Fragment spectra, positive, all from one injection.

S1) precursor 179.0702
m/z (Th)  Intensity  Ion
79.0540  2
91.0541  10  C7H7+ loss of C3H4O3
93.0699  3
95.0490  4
95.0851  3
105.0698  12  C8H9+ loss of C2H2O3
107.0853  3
109.0647  4  C7H9O+ loss of C3H2O2
109.1008  2
119.0490  43  C8H7O+ loss of C2H4O2
119.0853  14
121.0649  4  C8H9O+ loss of C2H2O2
123.0438  3
123.0800  2
133.0647  7  C9H9O+ loss of CH2O2
133.1010  16
135.0801  5
137.0599  5  C8H9O2+ loss of C2H2O
137.0959  10
143.0854  3
147.0438  100  C9H7O2+ loss of CH4O
151.0385  3
151.0753  7  C9H11O2+ loss of CO
151.1113  10
161.0594  7  C10H9O2+ loss of H2O
161.0790  7
161.0960  8
179.0702  23  C10H11O3+ precursor
Interpretation: Ion formula C10H11O3+; adduct and structure open. Estimated probability 1.00. Observed at 2.0 min.

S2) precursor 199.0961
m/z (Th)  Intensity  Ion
79.0544  20  C6H7+
81.0700  24  C6H9+
91.0541  12  C7H7+
93.0698  53  C7H9+
95.0491  100  C6H7O+
95.0856  11  C7H11+
97.0647  26  C6H9O+
99.0441  23  C5H7O2+
107.0853  42  C8H11+ loss of C2H4O4
109.0645  19  C7H9O+ loss of C3H6O3
111.0801  46  C7H11O+ loss of C3H4O3
117.0696  13  C9H9+ loss of CH6O4
121.0648  14  C8H9O+ loss of C2H6O3
123.0437  13  C7H7O2+ loss of C3H8O2
123.0800  10
135.0803  86
139.0751  43  C8H11O2+ loss of C2H4O2
140.0468  27  C7H8O3+•
141.0544  14  C7H9O3+ loss of C3H6O
145.1012  15
153.0908  57  C9H13O2+ loss of CH2O2
155.0702  24  C8H11O3+ loss of C2H4O
163.0754  45  C10H11O2+ loss of 2 H2O
163.1116  15
173.0485  19
181.0858  81  C10H13O3+ loss of H2O
181.1215  19
199.0958  43  C10H15O4+ precursor
Interpretation: C10H15O4+; most likely C10H14O4 as [M+H]+. No structure assigned. Estimated probability 0.90. Observed at 2.0 min.

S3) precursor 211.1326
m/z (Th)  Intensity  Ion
81.0700  4  C6H9+
83.0491  3
93.0699  9  C7H9+
95.0490  24  C6H7O+
95.0854  7  C7H11+
99.0439  100  C5H7O2+
105.0696  4
107.0490  2
107.0854  6  C8H11+
109.0647  24  C7H9O+
109.1012  4
111.0439  4  C6H7O2+
111.0806  4  C7H11O+
119.0854  10  C9H11+ loss of C3H8O3
123.0439  5  C7H7O2+ loss of C5H12O
123.0801  9
133.1010  7  C10H13+ loss of C2H6O3
135.0802  16
147.0803  8  C10H11O+ loss of C2H8O2
151.0750  7  C9H11O2+ loss of C3H8O
151.1116  9  C10H15O+ loss of C2H4O2
153.0906  10  C9H13O2+ loss of C3H6O
165.0907  6  C10H13O2+ loss of C2H6O
169.1221  23  C10H17O2+ loss of C2H2O
175.1112  4
193.0858  7
193.1214  5  C12H17O2+ loss of H2O
211.1313  5  C12H19O3+ precursor
Interpretation: Ion formula C12H19O3+; adduct and structure open. Estimated probability 1.00. Observed at 2.0 min.

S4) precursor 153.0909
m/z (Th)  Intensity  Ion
79.0543  5  C6H7+ loss of C3H6O2
81.0699  2
91.0541  2
93.0698  15  C7H9+ loss of C2H4O2
95.0127  2
95.0490  100  C6H7O+ loss of C3H6O
107.0854  11  C8H11+ loss of CH2O2
109.0646  4
110.0362  12  C6H6O2+•
111.0440  4  C6H7O2+ loss of C3H6
111.0803  9  C7H11O+ loss of C2H2O
125.0596  33  C7H9O2+ loss of C2H4
125.0958  2
135.0803  15
153.0908  17  C9H13O2+ precursor
Interpretation: Ion formula C9H13O2+; adduct and structure open. Estimated probability 1.00. Observed at 2.0 min.

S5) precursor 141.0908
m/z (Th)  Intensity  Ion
79.0543  9  C6H7+ loss of C2H6O2
81.0336  7  C5H5O+ loss of C3H8O
81.0700  42  C6H9+ loss of C2H4O2
83.0491  8  C5H7O+ loss of C3H6O
85.0284  28  C4H5O2+ loss of C4H8
85.0648  6  C5H9O+ loss of C3H4O
91.0542  3
93.0698  16  C7H9+ loss of CH4O2
95.0490  43  C6H7O+ loss of C2H6O
95.0854  100  C7H11+ loss of CH2O2
97.0647  54  C6H9O+ loss of C2H4O
99.0440  20  C5H7O2+ loss of C3H6
99.0804  9  C6H11O+ loss of C2H2O
105.0698  6  C8H9+ loss of 2 H2O
111.0805  8  C7H11O+ loss of CH2O
113.0594  3
113.0961  4
123.0440  7
123.0802  55
126.0310  2
141.0908  44  C8H13O2+ precursor
Interpretation: Ion formula C8H13O2+; adduct and structure open. Estimated probability 1.00. Observed at 2.0 min.

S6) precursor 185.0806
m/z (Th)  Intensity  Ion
110.0361  8
111.0439  2  C6H7O2+ loss of C3H6O2
125.0596  44  C7H9O2+ loss of C2H4O2
139.0388  5  C7H7O3+ loss of C2H6O
153.0545  100  C8H9O3+ loss of CH4O
154.0622  31  C8H10O3+•
170.0572  6
185.0806  38  C9H13O4+ precursor
Interpretation: [M+H]+, C9H12O4, COc1cc(O)cc(OC)c1OC, 3,4,5-Trimethoxyphenol [level 2]. Observed at 2.1 min.

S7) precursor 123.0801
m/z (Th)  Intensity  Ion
79.0543  16  C6H7+ loss of C2H4O
81.0336  4  C5H5O+ loss of C3H6
81.0699  19  C6H9+ loss of C2H2O
91.0541  1
93.0698  8  C7H9+ loss of CH2O
95.0490  11  C6H7O+ loss of C2H4
95.0854  43  C7H11+ loss of CO
105.0697  7  C8H9+ loss of H2O
123.0802  100
Interpretation: Ion formula C8H11O+; adduct and structure open. Estimated probability 1.00. Observed at 2.1 min.

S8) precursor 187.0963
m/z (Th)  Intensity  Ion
79.0544  21  C6H7+
81.0699  46  C6H9+
85.0284  27  C4H5O2+
95.0854  43  C7H11+ loss of C2H4O4
97.0643  16  C6H9O+ loss of C3H6O3
100.9298  10
105.0698  16  C8H9+ loss of CH6O4
111.0441  22  C6H7O2+ loss of C3H8O2
111.0807  15  C7H11O+ loss of C2H4O3
123.0804  100
126.9987  10
129.0700  12
131.0853  35
139.0752  39  C8H11O2+ loss of CH4O2
141.0905  30  C8H13O2+ loss of CH2O2
144.0570  27
145.0649  21
145.1010  21
151.0752  22  C9H11O2+ loss of 2 H2O
153.0543  14  C8H9O3+ loss of CH6O
155.0593  69
156.0666  11
159.0800  54
159.1169  21
169.0858  36  C9H13O3+ loss of H2O
169.0992  13
172.0512  22
187.0968  20  C9H15O4+ precursor
Interpretation: Ion formula C9H15O4+; adduct and structure open. Estimated probability 0.98. Observed at 2.1 min.

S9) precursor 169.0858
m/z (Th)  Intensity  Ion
79.0543  5  C6H7+ loss of C3H6O3
81.0336  2
81.0700  7  C6H9+ loss of C3H4O3
93.0697  1
95.0491  3
95.0854  18  C7H11+ loss of C2H2O3
97.0647  31  C6H9O+ loss of C3H4O2
99.0076  3  C4H3O3+ loss of C5H10
99.0440  26  C5H7O2+ loss of C4H6O
105.0698  9  C8H9+ loss of CH2O2 + H2O
109.0284  4  C6H5O2+ loss of C3H8O
109.0647  8  C7H9O+ loss of C2H4O2
109.1013  2
111.0440  4  C6H7O2+ loss of C3H6O
111.0803  2
113.0596  12  C6H9O2+ loss of C3H4O
123.0803  68
125.0596  64  C7H9O2+ loss of C2H4O
126.0310  2
127.0751  2
133.0647  3  C9H9O+ loss of 2 H2O
141.0180  2
141.0544  12  C7H9O3+ loss of C2H4
141.0907  3  C8H13O2+ loss of CO
143.0702  13  C7H11O3+ loss of C2H2
151.0393  2
151.0753  20  C9H11O2+ loss of H2O
169.0858  100  C9H13O3+ precursor
Interpretation: Ion formula C9H13O3+; adduct and structure open. Estimated probability 1.00. Observed at 2.1 min.

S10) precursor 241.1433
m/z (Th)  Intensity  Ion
95.0491  77  C6H7O+
95.0854  22  C7H11+
97.0647  25  C6H9O+
99.0440  100  C5H7O2+
107.0852  19  C8H11+
109.0647  40  C7H9O+
111.0439  27  C6H7O2+
111.0801  28  C7H11O+
121.0648  26  C8H9O+
123.0804  77
135.0804  49
137.0964  24  C9H13O+
141.0908  27  C8H13O2+
145.1012  18  C11H13+ loss of C2H8O4
149.0965  21  C10H13O+ loss of C3H8O3
159.0806  19  C11H11O+ loss of C2H10O3
163.0752  29  C10H11O2+ loss of C3H10O2
163.1117  27  C11H15O+ loss of C2H6O3
165.0912  30  C10H13O2+ loss of C3H8O2
177.0906  58  C11H13O2+ loss of C2H8O2
181.0859  100  C10H13O3+ loss of C3H8O
181.1213  23  C11H17O2+ loss of C2H4O2
195.1012  40  C11H15O3+ loss of C2H6O
205.0862  27
205.1215  20  C13H17O2+ loss of 2 H2O
223.0959  44
223.1324  44  C13H19O3+ loss of H2O
241.1424  69  C13H21O4+ precursor
Interpretation: Ion formula C13H21O4+; adduct and structure open. Estimated probability 0.99. Observed at 2.1 min.
Candidates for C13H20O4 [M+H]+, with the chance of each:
  tridecane-2,5,8,11-tetrone, CCC(=O)CCC(=O)CCC(=O)CCC(C)=O, p=10%
  tridecane-2,5,8,12-tetrone, CC(=O)CCCC(=O)CCC(=O)CCC(C)=O, p=6%
  tridecane-2,5,9,12-tetrone, CC(=O)CCC(=O)CCCC(=O)CCC(C)=O, p=6%
  none of these, p=78%

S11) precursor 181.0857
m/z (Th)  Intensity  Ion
79.0543  6  C6H7+
83.0493  5  C5H7O+ loss of C5H6O2
91.0542  6
93.0698  16  C7H9+ loss of C3H4O3
95.0491  27  C6H7O+ loss of C4H6O2
97.0647  5  C6H9O+ loss of C4H4O2
99.0440  25
105.0698  4
107.0491  3  C7H7O+ loss of C3H6O2
107.0855  13  C8H11+ loss of C2H2O3
109.0648  4
109.1011  3  C8H13+ loss of C2O3
111.0804  9  C7H11O+ loss of C3H2O2
117.0697  8
121.0647  14  C8H9O+ loss of C2H4O2
121.1010  9
123.0438  4  C7H7O2+ loss of C3H6O
123.0803  10
135.0803  48
135.1164  3
139.0752  6  C8H11O2+ loss of C2H2O
145.0645  3
145.1011  3
153.0909  11  C9H13O2+ loss of CO
163.0752  100  C10H11O2+ loss of H2O
163.1114  5
166.0620  2
181.0857  69  C10H13O3+ precursor
Interpretation: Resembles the [M+H-H2O]+ spectrum of 3,4-dihydroxyphenylglycol (OCC(O)c1ccc(O)c(O)c1, m/z 153.0546); the precursor differs by +C2H4. 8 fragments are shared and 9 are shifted. Ion formula C10H13O3+. The scaffold is a hypothesis. Possibly an in-source product of S10. Observed at 2.2 min.

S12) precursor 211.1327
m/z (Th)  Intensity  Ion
93.0698  6  C7H9+
95.0491  22  C6H7O+
95.0855  3
99.0440  100  C5H7O2+
107.0854  3
109.0647  21  C7H9O+
109.1011  2
111.0803  3
133.1010  7  C10H13+ loss of C2H6O3
135.0803  15
151.1116  10  C10H15O+ loss of C2H4O2
153.0909  8  C9H13O2+ loss of C3H6O
169.1221  25  C10H17O2+ loss of C2H2O
175.1115  3
193.1221  3
211.1325  5  C12H19O3+ precursor
Interpretation: Ion formula C12H19O3+; adduct and structure open. Estimated probability 1.00. Observed at 2.2 min.

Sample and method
Study organism: Homo sapiens
Acquired on: Q Exactive
Sample: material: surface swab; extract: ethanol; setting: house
Study: Homechem LCMS data
Tags: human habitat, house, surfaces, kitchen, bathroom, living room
